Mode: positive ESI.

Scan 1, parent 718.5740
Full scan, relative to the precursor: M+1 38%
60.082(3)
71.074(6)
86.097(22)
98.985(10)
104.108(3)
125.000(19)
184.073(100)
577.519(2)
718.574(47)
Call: ether phosphatidylcholine; PC O-32:1; C40H80NO7P; [M+H]+. Eluted at 148 s.

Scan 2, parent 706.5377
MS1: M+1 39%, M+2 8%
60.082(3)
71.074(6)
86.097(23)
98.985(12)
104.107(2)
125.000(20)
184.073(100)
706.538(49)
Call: Fragments are those of a phosphatidylcholine. Mass fits PC 30:0, C38H76NO8P, as [M+H]+. Eluted at 148 s.

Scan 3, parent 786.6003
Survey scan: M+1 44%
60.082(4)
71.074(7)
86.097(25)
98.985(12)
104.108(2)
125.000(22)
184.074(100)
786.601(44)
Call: Fragments are those of a phosphatidylcholine. Mass fits PC 36:2, C44H84NO8P, as [M+H]+. Eluted at 153 s.

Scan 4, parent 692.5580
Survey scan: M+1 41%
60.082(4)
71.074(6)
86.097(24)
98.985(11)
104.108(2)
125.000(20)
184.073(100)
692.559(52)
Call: Level 3: PC O-30:0 | C38H78NO7P | [M+H]+. Eluted at 157 s.

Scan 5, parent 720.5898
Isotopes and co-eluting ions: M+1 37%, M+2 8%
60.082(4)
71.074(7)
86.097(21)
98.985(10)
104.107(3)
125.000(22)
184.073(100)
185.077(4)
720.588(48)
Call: [M+H]+ of PC O-32:0, C40H82NO7P (rule-based lipid annotation). Eluted at 160 s.

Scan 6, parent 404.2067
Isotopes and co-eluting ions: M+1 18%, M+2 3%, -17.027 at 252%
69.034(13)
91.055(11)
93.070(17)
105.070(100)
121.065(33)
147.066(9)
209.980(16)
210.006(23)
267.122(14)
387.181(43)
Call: Ion C22H30NO6+, likely [M+NH4]+ of C22H26O6; structure open. Confidence 0.95. Eluted at 160 s.
Possible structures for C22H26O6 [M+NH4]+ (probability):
  Cc1ccc(C2OC3COC(c4ccc(C)cc4)OC3C(C(O)CO)O2)cc1, p=0.47
  Cc1cccc(C2OC3COC(c4cccc(C)c4)OC3C(C(O)CO)O2)c1, p=0.06
  Cc1ccccc1C1OC2COC(c3ccccc3C)OC2C(C(O)CO)O1, p=0.05
  Cc1ccc(C2OCC(C3OC(c4ccc(C)cc4)OC3C(O)CO)O2)cc1, p=0.04
  not listed, p=0.38

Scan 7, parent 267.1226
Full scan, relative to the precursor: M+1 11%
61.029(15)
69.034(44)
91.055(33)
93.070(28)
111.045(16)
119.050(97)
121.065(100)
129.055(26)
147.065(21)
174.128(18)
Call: The ion is C14H19O5+. Confidence 1.00. Eluted at 164 s.

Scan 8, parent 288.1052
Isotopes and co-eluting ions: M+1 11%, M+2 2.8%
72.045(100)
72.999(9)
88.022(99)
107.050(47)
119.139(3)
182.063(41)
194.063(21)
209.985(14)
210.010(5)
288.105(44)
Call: Ion C16H18NO2S+, likely [M+H]+ of C16H17NO2S; structure open. Class: Benzene and substituted derivatives. Confidence 0.79. Eluted at 166 s.
Possible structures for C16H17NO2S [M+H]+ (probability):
  CN(C)C(=S)Oc1ccc(Cc2ccccc2O)cc1 (in silico), p=0.20
  not listed, p=0.80

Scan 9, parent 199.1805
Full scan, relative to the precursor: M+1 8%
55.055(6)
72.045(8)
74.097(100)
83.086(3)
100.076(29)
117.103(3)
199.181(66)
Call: Ion C11H23N2O+, likely [M+H]+ of C11H22N2O; structure open. Class: Organic carbonic acids and derivatives. Confidence 0.96. Eluted at 169 s.
Possible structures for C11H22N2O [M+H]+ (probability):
  3-cyclohexyl-1,1-diethylurea, CCN(CC)C(=O)NC1CCCCC1, p=0.20
  not listed, p=0.80

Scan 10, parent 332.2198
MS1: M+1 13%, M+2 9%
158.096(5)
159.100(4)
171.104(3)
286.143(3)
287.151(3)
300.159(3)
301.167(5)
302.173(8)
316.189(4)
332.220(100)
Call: No annotation. Eluted at 169 s.

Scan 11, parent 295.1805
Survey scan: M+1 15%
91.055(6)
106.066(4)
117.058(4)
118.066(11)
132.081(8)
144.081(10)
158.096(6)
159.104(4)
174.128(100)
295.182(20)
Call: Ion C19H23N2O+, likely [M+H]+ of C19H22N2O; structure open. Confidence 0.99. Eluted at 169 s.

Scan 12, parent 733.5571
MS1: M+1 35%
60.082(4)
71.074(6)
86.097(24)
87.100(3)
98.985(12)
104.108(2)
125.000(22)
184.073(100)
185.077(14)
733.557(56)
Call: No annotation. Eluted at 169 s.

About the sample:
Organism: Homo sapiens
Mass spectrometer: Thermo Q Exactive HF hybrid Orbitrap
Sample: treatment: vehicle (PBS); material: cultured PDAC cells; chromatography: HILIC; WatersTM CSH-C18 (2.1 x100 mm, 1.7 μm)
Dataset: Targeting Pancreatic Cancer Metabolic Dependencies through Glutamine Antagonism (Lipidomics-human)
